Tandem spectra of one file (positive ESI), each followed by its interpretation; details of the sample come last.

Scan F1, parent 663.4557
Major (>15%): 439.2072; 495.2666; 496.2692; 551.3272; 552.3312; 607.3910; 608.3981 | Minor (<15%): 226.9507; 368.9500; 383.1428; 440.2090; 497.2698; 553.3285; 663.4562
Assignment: Tris(2,4-di-tert-butylphenyl)phosphate, C42H63O4P, [M+H]+, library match (level 2). SMILES CC(C)(C)c1ccc(OP(=O)(Oc2ccc(C(C)(C)C)cc2C(C)(C)C)Oc2ccc(C(C)(C)C)cc2C(C)(C)C)c(C(C)(C)C)c1. (Organic acids and derivatives > Organic phosphoric acids and derivatives). Retention 702 s.
Assigned peaks: 663.4562: precursor | 608.3981: C38H57O4P+• | 607.3910: C38H56O4P+ | 551.3272: C34H48O4P+ | 495.2666: C30H40O4P+

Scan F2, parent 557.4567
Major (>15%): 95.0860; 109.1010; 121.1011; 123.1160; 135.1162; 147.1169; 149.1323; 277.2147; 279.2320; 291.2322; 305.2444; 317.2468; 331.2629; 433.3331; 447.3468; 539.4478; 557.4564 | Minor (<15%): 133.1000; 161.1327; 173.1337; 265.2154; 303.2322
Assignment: The ion is C36H61O4+. Confidence 0.91. Retention 493 s.
Assigned peaks: 557.4564: precursor | 539.4478: C36H59O3+ | 447.3468: C28H47O4+ | 433.3331: C27H45O4+ | 331.2629: C22H35O2+ | 317.2468: C21H33O2+ | 303.2322: C20H31O2+ | 291.2322: C19H31O2+ | 279.2320: C18H31O2+ | 277.2147: C18H29O2+ | 265.2154: C17H29O2+ | 161.1327: C12H17+ | 149.1323: C11H17+ | 147.1169: C11H15+ | 135.1162: C10H15+ | 133.1000: C10H13+ | 123.1160: C9H15+ | 121.1011: C9H13+ | 109.1010: C8H13+ | 95.0860: C7H11+

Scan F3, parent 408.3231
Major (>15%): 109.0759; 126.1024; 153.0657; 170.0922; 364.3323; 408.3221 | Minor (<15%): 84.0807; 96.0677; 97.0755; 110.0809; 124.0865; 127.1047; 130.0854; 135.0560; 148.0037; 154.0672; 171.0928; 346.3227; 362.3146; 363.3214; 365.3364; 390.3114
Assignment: Likely formula C23H41N3O3 ([M+H]+, ion C23H42N3O3+). Likely class: Carboxylic acids and derivatives. Confidence 0.99. Retention 409 s.
Possible structures for C23H41N3O3 [M+H]+ (probability): CCCCCCCCCCCCCCCC(=O)NC(Cc1cncn1C)C(=O)O (in silico), p=0.22 | something else, p=0.78
Assigned peaks: 408.3221: precursor | 390.3114: C23H40N3O2+ | 364.3323: C22H42N3O+ | 362.3146: C22H40N3O+ | 346.3227: C22H40N3+ | 170.0922: C7H12N3O2+ | 153.0657: C7H9N2O2+ | 135.0560: C7H7N2O+ | 130.0854: C6H12NO2+ | 126.1024: C6H12N3+ | 124.0865: C6H10N3+ | 109.0759: C6H9N2+

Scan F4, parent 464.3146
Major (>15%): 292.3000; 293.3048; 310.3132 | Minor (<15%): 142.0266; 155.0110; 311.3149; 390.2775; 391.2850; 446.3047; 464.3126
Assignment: Likely formula C23H46NO6P ([M+H]+, ion C23H47NO6P+). Likely class: Glycerophospholipids. Confidence 0.99. Retention 440 s.
Possible structures for C23H46NO6P [M+H]+ (probability): CCCCCC=CCC=CCCCCCCCCNCCOP(=O)(O)OCC(O)CO (in silico), p=0.14 | something else, p=0.86
Assigned peaks: 464.3126: precursor | 446.3047: C23H45NO5P+ | 390.2775: C20H41NO4P+ | 292.3000: C20H38N+ | 155.0110: C3H8O5P+

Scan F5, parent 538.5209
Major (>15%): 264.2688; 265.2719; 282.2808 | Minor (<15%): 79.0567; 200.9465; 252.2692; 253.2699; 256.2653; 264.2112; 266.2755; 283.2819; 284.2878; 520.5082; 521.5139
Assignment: Fragments are those of a ceramide. Mass fits Cer 18:1;O2/16:0, C34H67NO3, as [M+H]+. Double-bond positions are not determined. Retention 678 s.
Assigned peaks: 264.2688: C18H34N+ | 252.2692: C17H34N+

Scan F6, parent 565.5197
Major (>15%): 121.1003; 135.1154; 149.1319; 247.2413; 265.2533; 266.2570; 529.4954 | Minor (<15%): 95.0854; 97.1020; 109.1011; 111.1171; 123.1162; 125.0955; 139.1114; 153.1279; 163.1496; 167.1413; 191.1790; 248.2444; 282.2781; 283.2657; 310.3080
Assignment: The ion is C36H69O4+. Likely class: Fatty Acyls. Confidence 1.00. Retention 542 s.
Assigned peaks: 529.4954: C36H65O2+ | 265.2533: C18H33O+ | 247.2413: C18H31+ | 191.1790: C14H23+ | 153.1279: C10H17O+ | 149.1319: C11H17+ | 139.1114: C9H15O+ | 125.0955: C8H13O+ | 123.1162: C9H15+ | 121.1003: C9H13+ | 111.1171: C8H15+ | 109.1011: C8H13+ | 95.0854: C7H11+

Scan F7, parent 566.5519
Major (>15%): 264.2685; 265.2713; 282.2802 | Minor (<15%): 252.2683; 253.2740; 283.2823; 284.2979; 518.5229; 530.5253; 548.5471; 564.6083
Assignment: Fragments are those of a ceramide. Mass fits Cer 18:1;O2/18:0, C36H71NO3, as [M+H]+. Retention 722 s.
Assigned peaks: 282.2802: C18H36NO+ | 264.2685: C18H34N+ | 252.2683: C17H34N+

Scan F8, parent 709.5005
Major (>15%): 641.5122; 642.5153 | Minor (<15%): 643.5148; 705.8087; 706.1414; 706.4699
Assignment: Unknown. Retention 715 s.

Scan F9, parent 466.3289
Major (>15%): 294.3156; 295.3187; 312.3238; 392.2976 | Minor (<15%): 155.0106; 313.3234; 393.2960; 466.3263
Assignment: Likely formula C23H48NO6P ([M+H]+, ion C23H49NO6P+). Likely class: Glycerophospholipids. Confidence 0.98. Retention 467 s.
Possible structures for C23H48NO6P [M+H]+ (probability): CCCCCCCCC=CCCCCCCCCNCCOP(=O)(O)OCC(O)CO (in silico), p=0.09 | something else, p=0.91
Assigned peaks: 466.3263: precursor | 312.3238: C20H42NO+ | 294.3156: C20H40N+ | 155.0106: C3H8O5P+

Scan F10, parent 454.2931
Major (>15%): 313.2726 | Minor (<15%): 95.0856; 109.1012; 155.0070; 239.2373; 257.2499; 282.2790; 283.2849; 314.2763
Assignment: LPE 16:0, C21H44NO7P, [M+H]+; lysophosphatidylethanolamine by its class-specific fragments. Branching and the place of the chain on the backbone are not determined. Retention 418 s.
Assigned peaks: 313.2726: C19H37O3+ | 282.2790: C18H36NO+

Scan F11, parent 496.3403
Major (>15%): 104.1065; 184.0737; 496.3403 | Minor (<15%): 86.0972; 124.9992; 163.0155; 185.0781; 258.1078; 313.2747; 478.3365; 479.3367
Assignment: LPC 16:0, C24H50NO7P, [M+H]+; lysophosphatidylcholine by its class-specific fragments. Retention 422 s.
Assigned peaks: 496.3403: precursor | 313.2747: C19H37O3+ | 184.0737: C5H15NO4P+ | 124.9992: C2H6O4P+ | 104.1065: C5H14NO+

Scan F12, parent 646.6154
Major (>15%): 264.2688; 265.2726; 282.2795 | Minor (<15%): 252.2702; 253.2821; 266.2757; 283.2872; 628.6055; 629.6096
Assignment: ceramide; Cer 18:1;O2/24:2; C42H79NO3; [M+H]+. Retention 783 s.
Assigned peaks: 282.2795: C18H36NO+ | 264.2688: C18H34N+

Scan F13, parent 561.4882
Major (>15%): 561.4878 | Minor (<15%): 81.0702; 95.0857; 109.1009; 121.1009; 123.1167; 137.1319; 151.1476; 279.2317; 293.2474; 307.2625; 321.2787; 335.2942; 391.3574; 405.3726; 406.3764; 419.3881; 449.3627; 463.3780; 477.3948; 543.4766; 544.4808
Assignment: The ion is C36H65O4+. Likely class: Fatty Acyls. Confidence 1.00. Retention 517 s.
Assigned peaks: 561.4878: precursor | 543.4766: C36H63O3+ | 477.3948: C30H53O4+ | 463.3780: C29H51O4+ | 449.3627: C28H49O4+ | 419.3881: C28H51O2+ | 405.3726: C27H49O2+ | 391.3574: C26H47O2+ | 335.2942: C22H39O2+ | 321.2787: C21H37O2+ | 307.2625: C20H35O2+ | 293.2474: C19H33O2+ | 279.2317: C18H31O2+ | 151.1476: C11H19+ | 137.1319: C10H17+ | 123.1167: C9H15+ | 121.1009: C9H13+ | 109.1009: C8H13+ | 95.0857: C7H11+ | 81.0702: C6H9+

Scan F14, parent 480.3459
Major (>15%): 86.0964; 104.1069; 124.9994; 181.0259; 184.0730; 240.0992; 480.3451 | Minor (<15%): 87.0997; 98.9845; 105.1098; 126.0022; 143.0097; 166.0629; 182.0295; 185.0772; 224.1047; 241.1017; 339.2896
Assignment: The ion is C24H51NO6P+. Likely class: Glycerophospholipids. Confidence 1.00. Retention 433 s.
Assigned peaks: 480.3451: precursor | 240.0992: C8H19NO5P+ | 184.0730: C5H15NO4P+ | 181.0259: C5H10O5P+ | 166.0629: C5H13NO3P+ | 124.9994: C2H6O4P+ | 104.1069: C5H14NO+ | 86.0964: C5H12N+

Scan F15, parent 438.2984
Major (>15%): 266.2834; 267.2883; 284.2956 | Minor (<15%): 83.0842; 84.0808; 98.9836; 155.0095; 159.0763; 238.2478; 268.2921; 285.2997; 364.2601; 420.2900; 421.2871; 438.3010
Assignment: Lipid LPE O-16:1 (C21H44NO6P, [M+H]+), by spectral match. (ether lysophosphatidylethanolamine). Retention 430 s.
Assigned peaks: 438.3010: precursor | 364.2601: C18H39NO4P+ | 284.2956: C18H38NO+ | 266.2834: C18H36N+ | 155.0095: C3H8O5P+ | 98.9836: H4O4P+ | 84.0808: C5H10N+

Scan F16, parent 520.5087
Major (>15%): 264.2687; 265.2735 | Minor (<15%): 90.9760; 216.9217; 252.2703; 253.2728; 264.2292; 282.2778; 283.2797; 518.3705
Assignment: Lipid: Cer 18:1;O2/16:0 (C34H67NO3, [M+H-H2O]+). Retention 678 s.
Assigned peaks: 282.2778: C18H36NO+ | 264.2687: C18H34N+

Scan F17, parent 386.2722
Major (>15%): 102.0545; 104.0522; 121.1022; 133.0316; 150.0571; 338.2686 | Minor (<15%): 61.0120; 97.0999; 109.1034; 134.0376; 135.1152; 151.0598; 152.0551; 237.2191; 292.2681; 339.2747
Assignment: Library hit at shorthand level: FA 16:1 amide of methionine | C21H39NO3S | [M+H]+. (N-acyl amide). Retention 484 s.
Assigned peaks: 338.2686: C20H36NO3+ | 150.0571: C5H12NO2S+ | 133.0316: C5H9O2S+ | 104.0522: C4H10NS+ | 102.0545: C4H8NO2+

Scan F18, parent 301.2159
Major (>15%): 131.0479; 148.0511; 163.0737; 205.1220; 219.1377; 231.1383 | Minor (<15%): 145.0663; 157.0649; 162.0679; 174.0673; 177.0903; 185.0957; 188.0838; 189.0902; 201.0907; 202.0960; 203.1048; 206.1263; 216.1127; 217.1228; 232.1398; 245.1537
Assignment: The ion is C20H29O2+. Confidence 1.00. Retention 449 s.
Possible structures for C20H28O2 [M+H]+ (probability): C=C(C)c1cc2c(c(OC)c1O)C1(C)CCCC(C)(C)C1C2, p=0.09 | COc1c(C(C)C)cc2c(c1O)C1=C(CC2)C(C)(C)CCC1 (in silico), p=0.03 | something else, p=0.88
Assigned peaks: 245.1537: C16H21O2+ | 231.1383: C15H19O2+ | 219.1377: C14H19O2+ | 217.1228: C14H17O2+ | 205.1220: C13H17O2+ | 201.0907: C13H13O2+ | 189.0902: C12H13O2+ | 188.0838: C12H12O2+• | 185.0957: C13H13O+ | 177.0903: C11H13O2+ | 157.0649: C11H9O+ | 148.0511: C9H8O2+• | 131.0479: C9H7O+

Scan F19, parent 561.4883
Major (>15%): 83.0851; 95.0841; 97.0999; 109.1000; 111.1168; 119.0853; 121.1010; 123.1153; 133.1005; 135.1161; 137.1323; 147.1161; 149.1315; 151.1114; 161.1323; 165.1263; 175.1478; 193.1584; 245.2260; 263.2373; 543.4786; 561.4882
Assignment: The ion is C36H65O4+. Likely class: Fatty Acyls. Confidence 1.00. Retention 514 s.
Assigned peaks: 561.4882: precursor | 543.4786: C36H63O3+ | 263.2373: C18H31O+ | 245.2260: C18H29+ | 193.1584: C13H21O+ | 175.1478: C13H19+ | 165.1263: C11H17O+ | 161.1323: C12H17+ | 151.1114: C10H15O+ | 149.1315: C11H17+ | 147.1161: C11H15+ | 137.1323: C10H17+ | 135.1161: C10H15+ | 133.1005: C10H13+ | 121.1010: C9H13+ | 119.0853: C9H11+ | 111.1168: C8H15+ | 83.0851: C6H11+

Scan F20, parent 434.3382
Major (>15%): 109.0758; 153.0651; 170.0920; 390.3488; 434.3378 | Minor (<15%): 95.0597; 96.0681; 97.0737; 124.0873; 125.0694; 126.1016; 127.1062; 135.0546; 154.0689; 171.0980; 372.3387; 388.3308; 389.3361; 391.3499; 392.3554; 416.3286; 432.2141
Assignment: Likely formula C25H43N3O3 ([M+H]+, ion C25H44N3O3+). Likely class: Carboxylic acids and derivatives. Confidence 0.99. Retention 417 s.
Assigned peaks: 416.3286: C25H42N3O2+ | 390.3488: C24H44N3O+ | 388.3308: C24H42N3O+ | 372.3387: C24H42N3+ | 170.0920: C7H12N3O2+ | 153.0651: C7H9N2O2+ | 135.0546: C7H7N2O+ | 126.1016: C6H12N3+ | 124.0873: C6H10N3+ | 109.0758: C6H9N2+

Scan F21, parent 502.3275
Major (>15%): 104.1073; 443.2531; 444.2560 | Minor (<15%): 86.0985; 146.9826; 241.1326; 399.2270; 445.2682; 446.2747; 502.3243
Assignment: [M+Na]+ of C24H50NO6P. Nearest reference: LPC O-16:1; the fit is partial. (ether lysophosphatidylcholine). Retention 433 s.
Assigned peaks: 502.3243: precursor | 445.2682: C21H43NaO6P+ | 443.2531: C21H41NaO6P+ | 399.2270: C19H37NaO5P+ | 104.1073: C5H14NO+

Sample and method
Source given for the study: food metagenome
Mass spectrometer: maXis
Preparation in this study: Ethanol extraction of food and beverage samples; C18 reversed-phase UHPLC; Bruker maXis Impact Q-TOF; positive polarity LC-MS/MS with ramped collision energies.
Extract: ethanol
Method: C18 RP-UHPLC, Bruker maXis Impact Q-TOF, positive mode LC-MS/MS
Material: food and beverage
Data set: Global Foodomics dataset 3500
